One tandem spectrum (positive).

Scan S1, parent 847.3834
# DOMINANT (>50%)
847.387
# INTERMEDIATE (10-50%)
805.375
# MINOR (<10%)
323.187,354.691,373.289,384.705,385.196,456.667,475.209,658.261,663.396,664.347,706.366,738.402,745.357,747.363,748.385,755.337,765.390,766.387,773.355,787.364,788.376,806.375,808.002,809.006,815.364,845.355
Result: Vincristine, CCC1(O)CC2CN(CCc3c([nH]c4ccccc34)C(C(=O)OC)(c3cc4c(cc3OC)N(C=O)C3C(O)(C(=O)OC)C(OC(C)=O)C5(CC)C=CCN6CCC43C65)C2)C1 or a close isomer (C46H56N4O10, [M+Na]+). Eluted at 178 s.
Chance of each structure for C46H56N4O10 [M+Na]+: Vincristine, CCC1(O)CC2CN(CCc3c([nH]c4ccccc34)C(C(=O)OC)(c3cc4c(cc3OC)N(C=O)C3C(O)(C(=O)OC)C(OC(C)=O)C5(CC)C=CCN6CCC43C65)C2)C1, p=0.40; CCC12C[N+]3([O-])Cc4c([nH]c5ccccc45)C(OC(C)=O)(c4cc5c(cc4OC)N(C)C4C(O)(C(=O)OC)C(OC(C)=O)C6(CC)C=CCN7CCC54C76)CC(CC1O2)C3, p=0.06; CCC1(O)CC2CN(CCc3c([nH]c4ccccc34)C(C(=O)OC)C2c2cc3c(cc2OC)N(C=O)C2C(O)(C(=O)OC)C(OC(C)=O)C4(CC)C=CCN5CCC32C54)C1, p=0.04; other, p=0.50

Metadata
MS platform: maXis
Study design: A reference library of FDA-approved and NIH clinical collection drugs dissolved in DMSO was analysed by LC-MS/MS to build spectral library entries. Each run holds pooled compounds from plate wells, so there is no biological comparison.
Preparation in this study: Compounds in DMSO at 10 mM, pooled from plate wells, analysed by LC-MS/MS on a maXis qTOF.
Run type: standard
Material: pooled drug library compounds in DMSO
Extract: DMSO
Dataset: FDA(Selleckchemicals) NIHcollectionIandII
